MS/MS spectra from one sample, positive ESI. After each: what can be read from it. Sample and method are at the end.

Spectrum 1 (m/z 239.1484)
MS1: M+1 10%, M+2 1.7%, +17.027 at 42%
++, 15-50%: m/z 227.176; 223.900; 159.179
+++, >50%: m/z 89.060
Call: The ion is C10H23O6+. Eluted at 1154 s. CE 50.
Ranked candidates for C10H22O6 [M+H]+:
  0.31 pentaethylene glycol, OCCOCCOCCOCCOCCO
  0.69 not listed
Peaks:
  89.060 C4H9O2+ loss of C6H14O4

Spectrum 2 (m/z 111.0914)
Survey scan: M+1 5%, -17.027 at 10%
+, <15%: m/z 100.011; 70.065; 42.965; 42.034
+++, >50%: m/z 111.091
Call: The ion is C6H11N2+. Eluted at 1154 s. CE 50.
Peaks:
  42.034 C2H4N+ loss of C4H7N
  70.065 C4H8N+ loss of C2H3N
  111.091 C6H11N2+ precursor

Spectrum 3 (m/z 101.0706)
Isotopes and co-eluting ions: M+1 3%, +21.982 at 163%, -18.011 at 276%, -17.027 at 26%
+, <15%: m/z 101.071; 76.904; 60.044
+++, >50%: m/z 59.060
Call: The ion is C4H9N2O+. Eluted at 1155 s. CE 50.
Peaks:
  59.060 C2H7N2+ loss of C2H2O
  60.044 C2H6NO+ loss of C2H3N
  101.071 C4H9N2O+ precursor

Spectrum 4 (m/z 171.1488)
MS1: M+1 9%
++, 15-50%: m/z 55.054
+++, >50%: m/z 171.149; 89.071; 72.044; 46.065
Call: Ion C9H19N2O+, likely [M+H]+ of C9H18N2O; structure open. Class: Organic carbonic acids and derivatives. Eluted at 1155 s. CE 50.
Ranked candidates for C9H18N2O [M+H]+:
  0.31 3-Cyclohexyl-1,1-dimethylurea, CN(C)C(=O)NC1CCCCC1
  0.69 not listed
Peaks:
  46.065 C2H8N+ loss of C7H11NO
  55.054 C4H7+ loss of C5H12N2O
  72.044 C3H6NO+ loss of C6H13N
  89.071 C3H9N2O+ loss of C6H10
  171.149 C9H19N2O+ precursor

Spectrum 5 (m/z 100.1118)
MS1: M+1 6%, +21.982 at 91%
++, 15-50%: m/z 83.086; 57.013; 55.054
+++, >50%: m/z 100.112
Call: The ion is C6H14N+. Eluted at 1156 s. CE 50.
Peaks:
  55.054 C4H7+ loss of C2H7N
  83.086 C6H11+ loss of NH3
  100.112 C6H14N+ precursor

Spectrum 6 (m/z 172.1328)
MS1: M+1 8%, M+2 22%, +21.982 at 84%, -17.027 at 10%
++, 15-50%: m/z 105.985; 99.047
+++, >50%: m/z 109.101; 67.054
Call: The ion is C9H18NO2+. Eluted at 1157 s. CE 50.
Peaks:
  67.054 C5H7+ loss of C4H11NO2
  109.101 C8H13+ loss of CH5NO2

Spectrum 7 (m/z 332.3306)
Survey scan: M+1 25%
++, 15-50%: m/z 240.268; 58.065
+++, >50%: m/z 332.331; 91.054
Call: Benzyl-dimethyl-tetradecylammonium, CCCCCCCCCCCCCC[N+](C)(C)Cc1ccccc1 or a close isomer (C23H42N, [M]+). Eluted at 1159 s. CE 50.
Ranked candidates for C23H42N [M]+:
  0.97 Benzyl-dimethyl-tetradecylammonium, CCCCCCCCCCCCCC[N+](C)(C)Cc1ccccc1
  0.03 not listed
Peaks:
  58.065 C3H8N+
  91.054 C7H7+
  240.268 C16H34N+ loss of C7H8
  332.331 C23H42N+ precursor

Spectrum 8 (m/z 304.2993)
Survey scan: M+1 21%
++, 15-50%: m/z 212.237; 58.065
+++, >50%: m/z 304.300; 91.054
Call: Benzododecinium, CCCCCCCCCCCC[N+](C)(C)Cc1ccccc1 or a close isomer (C21H38N, [M]+). Eluted at 1159 s. CE 50.
Ranked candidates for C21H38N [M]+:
  0.97 Benzododecinium, CCCCCCCCCCCC[N+](C)(C)Cc1ccccc1
  0.03 not listed
Peaks:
  58.065 C3H8N+
  91.054 C7H7+
  212.237 C14H30N+ loss of C7H8
  304.300 C21H38N+ precursor

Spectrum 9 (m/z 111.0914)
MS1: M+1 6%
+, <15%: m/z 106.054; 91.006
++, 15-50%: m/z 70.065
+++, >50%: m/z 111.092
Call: The ion is C6H11N2+. Eluted at 1159 s. CE 50.
Peaks:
  70.065 C4H8N+ loss of C2H3N
  111.092 C6H11N2+ precursor

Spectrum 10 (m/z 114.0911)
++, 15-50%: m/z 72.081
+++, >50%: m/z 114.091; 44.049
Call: The ion is C6H12NO+. Eluted at 1159 s. CE 50.
Peaks:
  44.049 C2H6N+ loss of C4H6O
  72.081 C4H10N+ loss of C2H2O
  114.091 C6H12NO+ precursor

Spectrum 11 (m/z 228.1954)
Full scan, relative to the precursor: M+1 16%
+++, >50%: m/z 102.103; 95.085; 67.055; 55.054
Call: The ion is C13H26NO2+. Eluted at 1160 s. CE 50.
Peaks:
  55.054 C4H7+ loss of C9H19NO2
  67.055 C5H7+ loss of C8H19NO2
  95.085 C7H11+ loss of C6H15NO2

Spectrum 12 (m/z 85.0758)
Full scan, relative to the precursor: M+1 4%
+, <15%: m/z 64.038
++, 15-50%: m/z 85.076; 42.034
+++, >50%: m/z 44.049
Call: The ion is C4H9N2+. Eluted at 1160 s. CE 50.
Peaks:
  42.034 C2H4N+ loss of C2H5N
  44.049 C2H6N+ loss of C2H3N
  85.076 C4H9N2+ precursor

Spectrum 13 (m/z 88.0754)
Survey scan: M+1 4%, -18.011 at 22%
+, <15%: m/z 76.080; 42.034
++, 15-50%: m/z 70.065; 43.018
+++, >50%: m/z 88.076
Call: Ion C4H10NO+, likely [M+H]+ of C4H9NO; structure open. Eluted at 1163 s. CE 50.
Ranked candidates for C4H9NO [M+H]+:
  0.15 Dimethylacetamide, CC(=O)N(C)C
  0.06 N-ethylacetamide, CCNC(C)=O
  0.04 2-(1-Aziridinyl)ethanol, OCCN1CC1
  0.75 not listed
Peaks:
  42.034 C2H4N+ loss of C2H6O
  43.018 C2H3O+ loss of C2H7N
  70.065 C4H8N+ loss of H2O
  88.076 C4H10NO+ precursor

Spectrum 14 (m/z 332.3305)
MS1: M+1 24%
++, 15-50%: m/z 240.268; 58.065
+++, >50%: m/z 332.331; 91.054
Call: The ion is C23H42N+. Class: Benzene and substituted derivatives. Eluted at 1164 s. CE 50.
Peaks:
  58.065 C3H8N+
  91.054 C7H7+
  240.268 C16H34N+ loss of C7H8
  332.331 C23H42N+ precursor

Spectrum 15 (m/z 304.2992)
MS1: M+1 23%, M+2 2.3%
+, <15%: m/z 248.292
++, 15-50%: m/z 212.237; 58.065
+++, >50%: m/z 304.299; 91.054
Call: Benzododecinium, CCCCCCCCCCCC[N+](C)(C)Cc1ccccc1 or a close isomer (C21H38N, [M]+). Eluted at 1164 s. CE 50.
Ranked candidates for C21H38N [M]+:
  0.97 Benzododecinium, CCCCCCCCCCCC[N+](C)(C)Cc1ccccc1
  0.03 not listed
Peaks:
  58.065 C3H8N+
  91.054 C7H7+
  212.237 C14H30N+ loss of C7H8
  304.299 C21H38N+ precursor

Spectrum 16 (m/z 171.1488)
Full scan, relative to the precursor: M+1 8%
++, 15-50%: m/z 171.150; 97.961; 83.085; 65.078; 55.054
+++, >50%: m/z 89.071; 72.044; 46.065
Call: [M+H]+ of C9H18N2O: 3-Cyclohexyl-1,1-dimethylurea, CN(C)C(=O)NC1CCCCC1. Eluted at 1165 s. CE 50.
Ranked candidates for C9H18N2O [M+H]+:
  0.92 3-Cyclohexyl-1,1-dimethylurea, CN(C)C(=O)NC1CCCCC1
  0.08 not listed
Peaks:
  46.065 C2H8N+ loss of C7H11NO
  55.054 C4H7+ loss of C5H12N2O
  72.044 C3H6NO+ loss of C6H13N
  83.085 C6H11+ from *C1CCCCC1
  89.071 C3H9N2O+ loss of C6H10
  171.150 C9H19N2O+ precursor

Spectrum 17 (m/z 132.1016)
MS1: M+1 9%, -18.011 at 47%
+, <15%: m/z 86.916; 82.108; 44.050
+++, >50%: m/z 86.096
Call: Ion C6H14NO2+, likely [M+H]+ of C6H13NO2; structure open. Eluted at 1167 s. CE 50.
Ranked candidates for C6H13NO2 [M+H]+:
  0.26 Leucine, CC(C)CC(N)C(=O)O
  0.74 not listed
Peaks:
  44.050 C2H6N+ loss of C4H8O2
  86.096 C5H12N+ loss of CH2O2

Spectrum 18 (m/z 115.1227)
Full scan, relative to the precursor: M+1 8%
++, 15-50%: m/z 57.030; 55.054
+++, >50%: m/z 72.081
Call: The ion is C6H15N2+. Eluted at 1167 s. CE 50.
Peaks:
  55.054 C4H7+ loss of C2H8N2
  72.081 C4H10N+ loss of C2H5N

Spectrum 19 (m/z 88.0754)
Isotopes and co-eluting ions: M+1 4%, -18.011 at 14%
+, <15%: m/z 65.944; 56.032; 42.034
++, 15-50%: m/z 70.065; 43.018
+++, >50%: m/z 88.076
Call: Ion C4H10NO+, likely [M+H]+ of C4H9NO; structure open. Eluted at 1167 s. CE 50.
Peaks:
  42.034 C2H4N+ loss of C2H6O
  43.018 C2H3O+ loss of C2H7N
  70.065 C4H8N+ loss of H2O
  88.076 C4H10NO+ precursor

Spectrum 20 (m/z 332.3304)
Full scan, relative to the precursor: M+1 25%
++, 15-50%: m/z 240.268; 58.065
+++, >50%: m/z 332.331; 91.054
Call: The ion is C23H42N+. Class: Benzene and substituted derivatives. Eluted at 1168 s. CE 50.
Peaks:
  58.065 C3H8N+
  91.054 C7H7+
  240.268 C16H34N+ loss of C7H8
  332.331 C23H42N+ precursor

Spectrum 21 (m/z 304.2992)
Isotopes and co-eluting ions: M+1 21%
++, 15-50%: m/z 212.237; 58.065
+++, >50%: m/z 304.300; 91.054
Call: Benzododecinium, CCCCCCCCCCCC[N+](C)(C)Cc1ccccc1 or a close isomer (C21H38N, [M]+). Eluted at 1168 s. CE 50.
Ranked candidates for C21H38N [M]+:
  0.97 Benzododecinium, CCCCCCCCCCCC[N+](C)(C)Cc1ccccc1
  0.03 not listed
Peaks:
  58.065 C3H8N+
  91.054 C7H7+
  212.237 C14H30N+ loss of C7H8
  304.300 C21H38N+ precursor

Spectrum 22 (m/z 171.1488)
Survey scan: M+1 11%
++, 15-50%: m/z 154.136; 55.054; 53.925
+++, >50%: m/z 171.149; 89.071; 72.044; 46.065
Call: [M+H]+ of C9H18N2O: 3-Cyclohexyl-1,1-dimethylurea, CN(C)C(=O)NC1CCCCC1. Eluted at 1169 s. CE 50.
Ranked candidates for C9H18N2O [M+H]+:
  0.91 3-Cyclohexyl-1,1-dimethylurea, CN(C)C(=O)NC1CCCCC1
  0.09 not listed
Peaks:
  46.065 C2H8N+ loss of C7H11NO
  55.054 C4H7+ loss of C5H12N2O
  72.044 C3H6NO+ loss of C6H13N
  89.071 C3H9N2O+ loss of C6H10
  171.149 C9H19N2O+ precursor

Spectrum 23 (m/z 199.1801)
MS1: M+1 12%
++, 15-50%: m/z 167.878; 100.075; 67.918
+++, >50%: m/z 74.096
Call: The ion is C11H23N2O+. Eluted at 1171 s. CE 50.
Ranked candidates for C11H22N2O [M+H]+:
  0.26 3-cyclohexyl-1,1-diethylurea, CCN(CC)C(=O)NC1CCCCC1
  0.74 not listed
Peaks:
  74.096 C4H12N+ loss of C7H11NO
  100.075 C5H10NO+ loss of C6H13N

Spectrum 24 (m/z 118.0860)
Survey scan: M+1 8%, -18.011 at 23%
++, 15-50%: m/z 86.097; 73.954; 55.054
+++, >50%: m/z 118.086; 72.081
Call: The ion is C5H12NO2+. Eluted at 1171 s. CE 50.
Peaks:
  55.054 C4H7+ loss of CH5NO2
  72.081 C4H10N+ loss of CH2O2
  118.086 C5H12NO2+ precursor

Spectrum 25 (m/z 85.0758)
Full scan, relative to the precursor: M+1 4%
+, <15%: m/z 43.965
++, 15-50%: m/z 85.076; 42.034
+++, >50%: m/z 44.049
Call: The ion is C4H9N2+. Eluted at 1172 s. CE 50.
Peaks:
  42.034 C2H4N+ loss of C2H5N
  44.049 C2H6N+ loss of C2H3N
  85.076 C4H9N2+ precursor

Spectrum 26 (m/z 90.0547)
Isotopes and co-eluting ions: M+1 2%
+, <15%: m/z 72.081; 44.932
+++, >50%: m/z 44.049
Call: Ion C3H8NO2+, likely [M+H]+ of C3H7NO2; structure open. Eluted at 1172 s. CE 50.
Ranked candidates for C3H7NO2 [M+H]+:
  0.15 Alanine, CC(N)C(=O)O
  0.06 Sarcosine, CNCC(=O)O
  0.79 not listed
Peaks:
  44.049 C2H6N+ loss of CH2O2

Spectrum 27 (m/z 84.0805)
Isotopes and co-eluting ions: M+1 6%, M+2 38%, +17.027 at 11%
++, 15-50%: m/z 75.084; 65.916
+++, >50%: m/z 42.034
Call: The ion is C5H10N+. May be an in-source fragment. Eluted at 1172 s. CE 50.
Peaks:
  42.034 C2H4N+ loss of C3H6

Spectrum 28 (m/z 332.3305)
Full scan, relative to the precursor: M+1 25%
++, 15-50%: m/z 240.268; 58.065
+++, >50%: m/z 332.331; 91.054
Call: Benzyl-dimethyl-tetradecylammonium, CCCCCCCCCCCCCC[N+](C)(C)Cc1ccccc1 or a close isomer (C23H42N, [M]+). Eluted at 1173 s. CE 50.
Ranked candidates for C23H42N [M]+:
  0.97 Benzyl-dimethyl-tetradecylammonium, CCCCCCCCCCCCCC[N+](C)(C)Cc1ccccc1
  0.03 not listed
Peaks:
  58.065 C3H8N+
  91.054 C7H7+
  240.268 C16H34N+ loss of C7H8
  332.331 C23H42N+ precursor

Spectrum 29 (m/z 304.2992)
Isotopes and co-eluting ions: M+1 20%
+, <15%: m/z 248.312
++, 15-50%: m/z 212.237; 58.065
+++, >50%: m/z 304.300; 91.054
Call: The ion is C21H38N+. Class: Benzene and substituted derivatives. Eluted at 1173 s. CE 50.
Peaks:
  58.065 C3H8N+
  91.054 C7H7+
  212.237 C14H30N+ loss of C7H8
  304.300 C21H38N+ precursor

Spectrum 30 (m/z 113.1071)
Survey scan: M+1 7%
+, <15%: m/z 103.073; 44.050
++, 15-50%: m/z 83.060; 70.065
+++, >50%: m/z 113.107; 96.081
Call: Ion C6H13N2+, likely [M+H]+ of C6H12N2; structure open. Eluted at 1173 s. CE 50.
Peaks:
  44.050 C2H6N+ loss of C4H7N
  70.065 C4H8N+ loss of C2H5N
  83.060 C4H7N2+ loss of C2H6
  96.081 C6H10N+ loss of NH3
  113.107 C6H13N2+ precursor

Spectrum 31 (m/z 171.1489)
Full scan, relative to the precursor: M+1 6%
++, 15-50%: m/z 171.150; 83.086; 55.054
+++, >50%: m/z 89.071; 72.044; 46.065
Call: [M+H]+ of C9H18N2O: 3-Cyclohexyl-1,1-dimethylurea, CN(C)C(=O)NC1CCCCC1. Eluted at 1174 s. CE 50.
Ranked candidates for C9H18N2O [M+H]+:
  0.92 3-Cyclohexyl-1,1-dimethylurea, CN(C)C(=O)NC1CCCCC1
  0.08 not listed
Peaks:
  46.065 C2H8N+ loss of C7H11NO
  55.054 C4H7+ loss of C5H12N2O
  72.044 C3H6NO+ loss of C6H13N
  83.086 C6H11+ from *C1CCCCC1
  89.071 C3H9N2O+ loss of C6H10
  171.150 C9H19N2O+ precursor

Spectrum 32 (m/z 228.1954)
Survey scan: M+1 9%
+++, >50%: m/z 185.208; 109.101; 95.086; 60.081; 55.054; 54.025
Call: The ion is C13H26NO2+. Eluted at 1174 s. CE 50.
Peaks:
  55.054 C4H7+ loss of C9H19NO2
  60.081 C3H10N+ loss of C10H16O2
  95.086 C7H11+ loss of C6H15NO2
  109.101 C8H13+ loss of C5H13NO2

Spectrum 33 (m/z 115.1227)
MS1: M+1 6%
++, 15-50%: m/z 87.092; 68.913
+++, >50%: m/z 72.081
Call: The ion is C6H15N2+. Eluted at 1174 s. CE 50.
Peaks:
  72.081 C4H10N+ loss of C2H5N
  87.092 C4H11N2+ loss of C2H4

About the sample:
Instrument: Thermo Orbitrap Exploris 240
Run type: blank
Dataset: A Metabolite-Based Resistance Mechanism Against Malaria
